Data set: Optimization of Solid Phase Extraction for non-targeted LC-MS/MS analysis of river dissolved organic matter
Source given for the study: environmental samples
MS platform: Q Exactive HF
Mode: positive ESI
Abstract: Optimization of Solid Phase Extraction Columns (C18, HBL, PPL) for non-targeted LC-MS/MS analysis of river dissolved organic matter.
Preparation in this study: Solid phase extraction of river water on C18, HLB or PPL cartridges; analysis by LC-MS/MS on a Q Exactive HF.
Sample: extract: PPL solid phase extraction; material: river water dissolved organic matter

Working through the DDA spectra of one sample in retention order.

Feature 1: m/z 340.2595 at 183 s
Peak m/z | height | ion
340.259 | 70 | C18H34N3O3+ (precursor)
322.249 | 100 | C18H32N3O2+ (H2O lost)
228.159 | 4 | C12H22NO3+
227.175 | 38 | C12H23N2O2+
226.191 | 11 | C12H24N3O+
209.165 | 93 | C12H21N2O+
208.181 | 3 | 
115.076 | 3 | 
114.092 | 62 | C6H12NO+
113.108 | 26 | C6H13N2+
97.065 | 3 | 
96.081 | 54 | C6H10N+
79.055 | 3 | 
69.071 | 13 | C5H9+
Result: The ion is C18H34N3O3+. Class: Lactams. Estimated probability 0.99.

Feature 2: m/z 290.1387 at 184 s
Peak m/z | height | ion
290.139 | 35 | C16H20NO4+ (precursor)
272.128 | 4 | C16H18NO3+ (H2O lost)
168.102 | 100 | C9H14NO2+ (piece *C1CC2CCC(C1C(=O)O)N2C)
150.091 | 7 | C9H12NO+
124.112 | 2 | C8H14N+
122.097 | 2 | C8H12N+
119.050 | 4 | C8H7O+
105.034 | 22 | C7H5O+ benzoyl
93.070 | 2 | C7H9+
91.055 | 2 | C7H7+
82.066 | 9 | C5H8N+
Result: C16H19NO4, seen as [M+H]+. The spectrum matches Benzoylecgonine, CN1C2CCC1C(C(=O)O)C(OC(=O)c1ccccc1)C2 (MSI level 2). (Benzenoids / Benzene and substituted derivatives)

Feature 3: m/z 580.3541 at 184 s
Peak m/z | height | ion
315.197 | 4 | 
261.722 | 3 | 
218.810 | 18 | 
207.123 | 9 | C9H19O5+
189.112 | 5 | C9H17O4+
163.096 | 8 | C7H15O4+
151.096 | 5 | C6H15O4+
145.086 | 31 | C7H13O3+
133.086 | 60 | C6H13O3+
113.060 | 4 | 
107.071 | 5 | C4H11O3+
101.060 | 44 | C5H9O2+
99.044 | 12 | C5H7O2+
89.060 | 100 | C4H9O2+
87.044 | 11 | C4H7O2+
59.050 | 5 | C3H7O+
57.034 | 15 | C3H5O+
Result: Likely formula C24H50O14 ([M+NH4]+, ion C24H54NO14+). Estimated probability 0.98.
Candidates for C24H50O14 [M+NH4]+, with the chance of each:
  OCCOCCOCCOCCOCC(O)COCCOCC(O)COCCOCCOCCOCCO (in silico) 0.12
  not listed 0.88

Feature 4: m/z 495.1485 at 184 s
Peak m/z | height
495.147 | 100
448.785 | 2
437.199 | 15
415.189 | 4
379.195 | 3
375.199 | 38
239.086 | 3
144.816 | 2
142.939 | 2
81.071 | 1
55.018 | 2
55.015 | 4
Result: No confident match or formula.

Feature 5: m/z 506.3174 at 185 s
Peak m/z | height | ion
189.112 | 4 | 
177.112 | 6 | C8H17O4+
145.086 | 12 | C7H13O3+
133.086 | 76 | C6H13O3+
101.060 | 11 | C5H9O2+
89.060 | 100 | C4H9O2+
87.045 | 10 | C4H7O2+
59.050 | 2 | 
57.034 | 6 | C3H5O+
Result: Likely formula C21H44O12 ([M+NH4]+, ion C21H48NO12+). Estimated probability 0.98.
Candidates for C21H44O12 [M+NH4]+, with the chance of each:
  OCCOCCOCCOCCOCCOCC(O)COCCOCCOCCOCCO (in silico) 0.06
  OCCOCCOCCOCCOCCOCCOCC(O)COCCOCCOCCO (in silico) 0.06
  not listed 0.88

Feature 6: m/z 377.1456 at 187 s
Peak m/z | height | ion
377.144 | 50 | C17H21N4O6+ (precursor)
359.129 | 7 | 
319.173 | 5 | 
311.056 | 3 | 
302.913 | 10 | 
243.088 | 100 | 
216.076 | 6 | C11H10N3O2+
211.907 | 2 | 
172.087 | 11 | C10H10N3+
165.090 | 2 | 
147.080 | 4 | 
126.128 | 3 | 
117.054 | 3 | C5H9O3+
99.044 | 7 | C5H7O2+
81.034 | 4 | C5H5O+
75.045 | 4 | C3H7O2+
73.029 | 3 | C3H5O2+
71.050 | 3 | C4H7O+
69.034 | 14 | C4H5O+
61.029 | 4 | C2H5O2+
57.034 | 9 | C3H5O+
53.039 | 3 | C4H5+
Result: Neutral formula C17H20N4O6 ([M+H]+); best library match Riboflavin, SMILES Cc1cc2c(cc1C)nc1c(=O)[nH]c(=O)nc-1n2CC(O)C(O)C(O)CO. A positional isomer or stereoisomer could give the same spectrum. (Organoheterocyclic compounds > Pteridines and derivatives)

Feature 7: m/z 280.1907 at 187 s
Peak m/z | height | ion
280.192 | 25 | C16H26NO3+ (precursor)
262.144 | 2 | 
234.111 | 3 | 
219.935 | 4 | 
219.138 | 4 | C14H19O2+ (C2H7NO lost)
201.126 | 7 | 
165.070 | 4 | 
164.107 | 6 | C10H14NO+
149.096 | 35 | C10H13O+
133.064 | 3 | 
121.065 | 21 | C8H9O+
107.050 | 100 | C7H7O+
99.081 | 4 | C6H11O+
62.061 | 3 | 
Result: The ion is C16H26NO3+. Estimated probability 1.00.

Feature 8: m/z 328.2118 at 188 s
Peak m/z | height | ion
328.210 | 21 | C17H30NO5+ (precursor)
266.175 | 22 | C15H24NO3+ (C2H6O2 lost)
229.123 | 3 | 
222.149 | 52 | C13H20NO2+
196.167 | 2 | 
161.096 | 3 | 
160.112 | 100 | C11H14N+
158.096 | 3 | 
145.089 | 12 | C10H11N+•
144.081 | 3 | 
134.097 | 13 | C9H12N+
133.087 | 7 | 
132.081 | 7 | C9H10N+
131.073 | 3 | 
118.065 | 3 | 
100.869 | 2 | 
89.060 | 16 | 
87.044 | 3 | 
74.097 | 9 | C4H12N+
72.081 | 18 | C4H10N+
59.050 | 5 | C3H7O+
Result: The ion is C17H30NO5+. Class: Benzene and substituted derivatives. Estimated probability 0.99.

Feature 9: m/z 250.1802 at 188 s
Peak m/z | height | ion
250.180 | 49 | C15H24NO2+ (precursor)
233.012 | 6 | 
232.134 | 6 | 
232.096 | 4 | 
217.989 | 8 | 
214.034 | 5 | 
204.176 | 3 | 
186.111 | 4 | 
164.835 | 4 | 
160.024 | 4 | 
150.128 | 20 | C10H16N+
131.106 | 4 | 
119.086 | 100 | C9H11+
117.070 | 4 | 
110.060 | 5 | C6H8NO+
101.060 | 8 | C5H9O2+
98.097 | 7 | C6H12N+
94.920 | 4 | 
91.055 | 8 | C7H7+
83.050 | 5 | C5H7O+
59.050 | 5 | C3H7O+
55.055 | 7 | C4H7+
Result: Likely formula C15H23NO2 ([M+H]+, ion C15H24NO2+). Estimated probability 0.90.

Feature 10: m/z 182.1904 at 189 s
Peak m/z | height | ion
182.190 | 100 | C12H24N+ (precursor)
173.129 | 1 | 
164.107 | 1 | 
164.070 | 4 | 
156.997 | 1 | 
155.975 | 1 | 
154.087 | 1 | 
140.107 | 1 | 
139.983 | 5 | 
136.076 | 2 | 
131.974 | 1 | 
124.076 | 1 | 
122.060 | 1 | 
118.864 | 1 | 
116.966 | 4 | 
113.964 | 1 | 
110.061 | 1 | 
108.081 | 1 | 
100.113 | 20 | C6H14N+ (C6H10 lost)
88.072 | 1 | 
83.086 | 20 | C6H11+ (C6H13N lost)
55.055 | 6 | C4H7+
Result: The ion is C12H24N+. Estimated probability 1.00.

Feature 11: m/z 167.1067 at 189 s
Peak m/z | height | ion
167.106 | 15 | C10H15O2+ (precursor)
151.024 | 4 | 
149.097 | 16 | C10H13O+ (H2O lost)
149.060 | 6 | 
139.075 | 5 | C8H11O2+ (C2H4 lost)
125.096 | 11 | C8H13O+ (C2H2O lost)
125.060 | 6 | C7H9O2+ (C3H6 lost)
123.080 | 16 | C8H11O+ (C2H4O lost)
121.101 | 100 | C9H13+ (CH2O2 lost)
121.065 | 13 | C8H9O+ (C2H6O lost)
109.065 | 14 | C7H9O+ (C3H6O lost)
107.086 | 45 | C8H11+ (C2H4O2 lost)
107.050 | 7 | C7H7O+ (C3H8O lost)
105.070 | 9 | C8H9+ (C2H6O2 lost)
95.086 | 5 | C7H11+ (C3H4O2 lost)
95.050 | 5 | C6H7O+ (C4H8O lost)
93.071 | 19 | C7H9+ (C3H6O2 lost)
91.054 | 6 | C7H7+ (C3H8O2 lost)
84.960 | 6 | 
81.070 | 7 | C6H9+ (C4H6O2 lost)
79.055 | 10 | C6H7+ (C4H8O2 lost)
69.070 | 4 | C5H9+ (C5H6O2 lost)
Result: The ion is C10H15O2+. Estimated probability 1.00.

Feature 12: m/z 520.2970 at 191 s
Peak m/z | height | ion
431.021 | 3 | 
397.689 | 3 | 
303.332 | 4 | 
189.112 | 6 | C9H17O4+
177.112 | 6 | C8H17O4+
147.066 | 9 | C6H11O4+
145.086 | 13 | C7H13O3+
133.086 | 92 | C6H13O3+
107.071 | 4 | 
103.097 | 3 | 
103.039 | 64 | C4H7O3+
101.060 | 12 | C5H9O2+
99.044 | 9 | C5H7O2+
89.060 | 100 | C4H9O2+
87.045 | 12 | C4H7O2+
74.097 | 5 | 
66.902 | 3 | 
59.050 | 5 | C3H7O+
57.034 | 7 | C3H5O+
Result: Likely formula C21H42O13 ([M+NH4]+, ion C21H46NO13+). Estimated probability 0.97.

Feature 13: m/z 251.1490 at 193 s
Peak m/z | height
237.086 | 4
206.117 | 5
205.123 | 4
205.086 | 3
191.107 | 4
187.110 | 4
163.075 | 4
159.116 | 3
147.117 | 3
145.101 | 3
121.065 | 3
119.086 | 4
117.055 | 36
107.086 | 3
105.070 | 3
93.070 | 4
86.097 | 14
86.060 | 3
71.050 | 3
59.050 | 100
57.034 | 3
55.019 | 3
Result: No confident match or formula.

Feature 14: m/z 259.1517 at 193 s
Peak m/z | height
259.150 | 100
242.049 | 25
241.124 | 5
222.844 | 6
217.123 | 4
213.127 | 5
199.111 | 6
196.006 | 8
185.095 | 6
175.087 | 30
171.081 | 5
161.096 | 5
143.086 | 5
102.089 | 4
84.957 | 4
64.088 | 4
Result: No annotation.

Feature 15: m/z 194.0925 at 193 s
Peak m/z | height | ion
177.065 | 2 | 
176.071 | 2 | 
164.057 | 2 | 
149.071 | 100 | C8H9N2O+ (CH3NO lost)
135.055 | 3 | 
135.044 | 13 | C8H7O2+ (CH5N3 lost)
134.048 | 12 | C7H6N2O+•
121.076 | 3 | 
120.045 | 23 | C7H6NO+ (C2H6N2O lost)
111.044 | 4 | C6H7O2+ (C3H5N3 lost)
106.065 | 2 | 
94.065 | 5 | C6H8N+
93.058 | 8 | 
93.034 | 5 | C6H5O+
92.050 | 82 | C6H6N+
65.039 | 6 | C5H5+
58.066 | 4 | 
Result: The ion is C9H12N3O2+. Estimated probability 0.98.

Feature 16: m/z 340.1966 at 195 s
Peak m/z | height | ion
303.324 | 3 | 
209.164 | 3 | 
163.097 | 5 | C7H15O4+
147.065 | 4 | C6H11O4+
133.086 | 3 | 
129.055 | 5 | C6H9O3+
119.070 | 3 | 
115.076 | 8 | C6H11O2+
103.076 | 3 | 
103.039 | 100 | C4H7O3+
101.060 | 4 | C5H9O2+
89.060 | 6 | C4H9O2+
87.045 | 10 | C4H7O2+
74.097 | 11 | 
59.050 | 3 | 
Result: The ion is C14H30NO8+. Estimated probability 0.99.
Candidates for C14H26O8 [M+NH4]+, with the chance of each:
  1,4,7,10,13,16,19-heptaoxacyclohenicosan-2-one, O=C1COCCOCCOCCOCCOCCOCCO1 0.13
  C=COCCOCCOCCOCCOCCOCC(=O)O 0.05
  CC(C)(C)OC(=O)COCCOCCOCCOCC(=O)O 0.03
  not listed 0.79

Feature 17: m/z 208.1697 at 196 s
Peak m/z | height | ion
208.170 | 91 | C13H22NO+ (precursor)
203.938 | 3 | 
190.086 | 7 | 
184.970 | 3 | 
162.091 | 5 | 
135.081 | 26 | C9H11O+ (C4H11N lost)
121.065 | 75 | C8H9O+ (C5H13N lost)
108.045 | 3 | 
107.050 | 100 | C7H7O+
93.070 | 3 | 
83.086 | 3 | 
57.071 | 3 | 
Result: The ion is C13H22NO+. Class: Benzene and substituted derivatives. Estimated probability 1.00.

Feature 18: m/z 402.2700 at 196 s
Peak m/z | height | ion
265.711 | 7 | 
177.113 | 11 | C8H17O4+
133.086 | 37 | C6H13O3+
103.040 | 8 | C4H7O3+
89.060 | 100 | C4H9O2+
87.044 | 10 | C4H7O2+
74.097 | 54 | 
Result: The ion is C17H40NO9+. Class: Organooxygen compounds. Estimated probability 0.99.

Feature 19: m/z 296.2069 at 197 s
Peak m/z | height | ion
251.149 | 8 | C11H23O6+ (C2H7N lost)
234.056 | 6 | 
165.071 | 13 | 
117.055 | 100 | C5H9O3+
101.060 | 10 | C5H9O2+
93.071 | 7 | C7H9+
59.050 | 91 | C3H7O+
57.034 | 6 | C3H5O+
Result: Likely formula C13H26O6 ([M+NH4]+, ion C13H30NO6+). Estimated probability 0.98.

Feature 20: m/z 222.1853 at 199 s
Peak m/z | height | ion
222.185 | 100 | C14H24NO+ (precursor)
177.127 | 1 | 
135.081 | 15 | C9H11O+ (C5H13N lost)
121.065 | 36 | C8H9O+
107.049 | 51 | C7H7O+
83.086 | 1 | 
56.050 | 2 | 
Result: The ion is C14H24NO+. Class: Benzene and substituted derivatives. Estimated probability 1.00.

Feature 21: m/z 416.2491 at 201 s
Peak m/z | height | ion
414.100 | 3 | 
398.166 | 3 | 
273.123 | 21 | 
255.112 | 5 | 
239.906 | 3 | 
215.978 | 3 | 
163.097 | 4 | 
147.065 | 6 | C6H11O4+
134.088 | 3 | 
133.086 | 23 | C6H13O3+
131.070 | 6 | C6H11O3+
119.071 | 3 | 
103.075 | 6 | C5H11O2+
103.039 | 100 | C4H7O3+
90.063 | 3 | 
89.060 | 54 | C4H9O2+
87.045 | 16 | C4H7O2+
74.097 | 25 | 
73.065 | 4 | 
59.050 | 13 | C3H7O+
Result: The ion is C17H38NO10+. Estimated probability 0.93.

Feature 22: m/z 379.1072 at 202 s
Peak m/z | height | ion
320.034 | 14 | C13H10N3O5S+ (piece *C(=O)NS(=O)(=O)c1cnccc1Nc1cccc(C(=O)O)c1)
294.054 | 100 | C12H12N3O4S+ (piece *NS(=O)(=O)c1cnccc1Nc1cccc(C(=O)O)c1)
277.027 | 5 | 
259.017 | 6 | C12H7N2O3S+
229.062 | 2 | C12H9N2O3+
228.053 | 2 | 
213.066 | 5 | 
211.050 | 3 | 
169.076 | 12 | 
Result: [M+H]+, C16H18N4O5S, CC(C)NC(=O)NS(=O)(=O)c1cnccc1Nc1cccc(C(=O)O)c1, Torasemidecarboxylic acid [level 2]

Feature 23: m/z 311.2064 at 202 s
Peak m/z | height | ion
294.125 | 16 | 
218.115 | 10 | 
187.133 | 8 | 
151.097 | 5 | C6H15O4+
143.106 | 16 | C8H15O2+
137.059 | 5 | C8H9O2+
133.086 | 17 | C6H13O3+
119.085 | 5 | C9H11+
107.070 | 11 | C4H11O3+
103.075 | 4 | C5H11O2+
99.081 | 80 | C6H11O+
89.060 | 100 | C4H9O2+
87.045 | 36 | C4H7O2+
83.086 | 8 | C6H11+
81.076 | 5 | 
81.070 | 31 | C6H9+
73.029 | 18 | C3H5O2+
71.050 | 11 | C4H7O+
69.070 | 19 | C5H9+
59.050 | 11 | C3H7O+
57.034 | 9 | C3H5O+
55.055 | 6 | C4H7+
Result: Likely formula C14H30O7 ([M+H]+, ion C14H31O7+). Estimated probability 0.97.
Candidates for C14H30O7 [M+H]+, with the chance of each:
  CCC(CO)(COCCO)COCCOCCOCCO (in silico) 0.16
  CCC(CO)(CO)COCCOCCOCCOCCO 0.07
  not listed 0.77

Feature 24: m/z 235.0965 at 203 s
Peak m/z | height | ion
235.098 | 11 | C13H15O4+ (precursor)
207.114 | 7 | 
189.090 | 12 | C12H13O2+ (CH2O2 lost)
179.106 | 11 | C11H15O2+ (C2O2 lost)
177.055 | 100 | C10H9O3+ (C3H6O lost)
176.070 | 6 | 
175.111 | 10 | 
175.075 | 82 | C11H11O2+ (C2H4O2 lost)
161.096 | 10 | C11H13O+ (C2H2O3 lost)
161.059 | 6 | C10H9O2+ (C3H6O2 lost)
149.059 | 8 | C9H9O2+ (C4H6O2 lost)
147.117 | 9 | C11H15+ (C2O4 lost)
147.080 | 13 | C10H11O+ (C3H4O3 lost)
133.101 | 12 | C10H13+
131.086 | 7 | C10H11+
123.081 | 6 | C8H11O+
119.086 | 10 | C9H11+
109.065 | 6 | C7H9O+
107.086 | 6 | C8H11+
105.070 | 7 | C8H9+
86.097 | 6 | 
57.070 | 12 | C4H9+
Result: Likely formula C13H14O4 ([M+H]+, ion C13H15O4+). Estimated probability 0.84.
Candidates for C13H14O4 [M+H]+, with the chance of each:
  4-hydroxy-6-(4-hydroxy-3-methoxyphenyl)hexa-3,5-dien-2-one, COc1cc(C=CC(O)=CC(C)=O)ccc1O 0.08
  4-hydroxy-6-(3-hydroxy-4-methoxyphenyl)hexa-3,5-dien-2-one, COc1ccc(C=CC(O)=CC(C)=O)cc1O 0.05
  Coixinden B, COC1=CC(O)(C(C)=O)c2ccc(OC)cc21 0.04
  not listed 0.83

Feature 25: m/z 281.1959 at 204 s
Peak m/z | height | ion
266.999 | 10 | 
265.019 | 2 | 
263.129 | 2 | 
219.851 | 3 | 
219.827 | 3 | 
189.091 | 2 | 
157.102 | 3 | 
147.101 | 4 | C7H15O3+
147.080 | 3 | 
135.044 | 2 | 
117.091 | 4 | C6H13O2+
107.071 | 4 | C4H11O3+
103.076 | 5 | C5H11O2+
91.058 | 6 | 
89.060 | 100 | C4H9O2+
87.044 | 5 | C4H7O2+
85.065 | 2 | 
73.048 | 6 | 
59.050 | 62 | C3H7O+
58.066 | 3 | 
57.034 | 2 | 
Result: Likely formula C13H28O6 ([M+H]+, ion C13H29O6+). Class: Organooxygen compounds. Estimated probability 0.91.
Candidates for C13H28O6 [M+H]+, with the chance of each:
  CC(O)COC(C)COC(C)COCCOCCO (in silico) 0.06
  CC(CO)OCC(C)OCC(C)OCCOCCO (in silico) 0.06
  OCCCOCCCOCCCOCCOCCO (in silico) 0.03
  not listed 0.85
